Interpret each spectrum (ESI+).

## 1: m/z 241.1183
- 80.9485=8
- 136.0633=5
- 149.0710=21 "C8H9N2O+"
- 151.0866=25 "C8H11N2O+"
- 163.0866=45 "C9H11N2O+"
- 166.0737=6
- 176.0581=5
- 181.0973=10 "C9H13N2O2+"
- 208.0843=28 "C10H12N2O3+•"
- 211.1078=10 "C10H15N2O3+"
- 223.1078=100 "C11H15N2O3+"
- 241.1186=8 "precursor"
Result: Ion C11H17N2O4+, likely [M+H]+ of C11H16N2O4; structure open. Class: Benzene and substituted derivatives. (p = 1.00). tR 35 s.

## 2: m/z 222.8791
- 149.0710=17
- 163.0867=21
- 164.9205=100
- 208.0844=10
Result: Not annotated. tR 37 s.

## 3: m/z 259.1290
- 151.0865=1 "C8H11N2O+"
- 163.0865=1 "C9H11N2O+"
- 170.0810=1 "C8H12NO3+"
- 184.0842=13 "C8H12N2O3+•"
- 185.0920=3 "C8H13N2O3+"
- 199.1076=1 "C9H15N2O3+"
- 208.0842=1
- 211.1076=1 "C10H15N2O3+"
- 212.0790=3 "C9H12N2O4+•"
- 213.0869=8 "C9H13N2O4+"
- 214.0946=1
- 223.1077=5 "C11H15N2O3+"
- 241.1181=1 "C11H17N2O4+"
- 244.1053=24 "C10H16N2O5+•"
- 259.1287=100 "precursor"
Result: Ion C11H19N2O5+, likely [M+H]+ of C11H18N2O5; structure open. (p = 1.00). tR 39 s.
Chance of each structure for C11H18N2O5 [M+H]+: aplysiapalythine C, CN=C1CC(O)(CO)CC(NCC(=O)O)=C1OC: 0.29 | COC1=C(NC=C(O)CO)CC(O)(CO)CC1=N (in silico): 0.06 | none of these: 0.65

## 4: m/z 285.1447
- 195.1127=2 "C10H15N2O2+"
- 197.0919=35 "C9H13N2O3+"
- 226.1310=15 "C11H18N2O3+•"
- 239.1025=2 "C11H15N2O4+"
- 241.0816=21 "C10H13N2O5+"
- 245.1128=2
- 270.1208=18 "C12H18N2O5+•"
- 285.1443=100 "precursor"
Result: [M+H]+ of Palythene (C13H20N2O5); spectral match. CC=CNC1=C(OC)C(=NCC(=O)O)CC(O)(CO)C1 The isomer CCC=NC1=C(OC)C(=NCC(=O)O)CC(O)(CO)C1 fits about as well. (Organic acids and derivatives / Carboxylic acids and derivatives). tR 39 s.

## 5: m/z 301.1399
- 86.0970=1
- 138.0549=1 "C7H8NO2+"
- 140.0706=1
- 152.0705=1
- 165.0658=2
- 167.0815=1
- 193.0972=1 "C10H13N2O2+"
- 194.1049=1
- 209.0555=3
- 213.0869=16 "C9H13N2O4+"
- 216.0865=1
- 237.0870=1
- 238.0947=1
- 242.1259=6 "C11H18N2O4+•"
- 253.1182=2
- 257.0766=11 "C10H13N2O6+"
- 286.1158=9 "C12H18N2O6+•"
- 301.1392=100 "precursor"
Result: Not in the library, but it fragments like a known compound (CCC=NC1=C(OC)C(=NCC(=O)O)CC(O)(CO)C1) offset by +15.9949 = +O. Likely C13H20N2O6, observed as [M+H]+. The link is tentative. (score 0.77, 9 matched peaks). tR 40 s.

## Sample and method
Source given for the study: environmental samples
Acquired on: Q Exactive
Study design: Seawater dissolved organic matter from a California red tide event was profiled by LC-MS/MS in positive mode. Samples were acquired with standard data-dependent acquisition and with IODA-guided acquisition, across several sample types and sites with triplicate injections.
Material: seawater dissolved organic matter
Method: DDA acquisition, positive mode
Project: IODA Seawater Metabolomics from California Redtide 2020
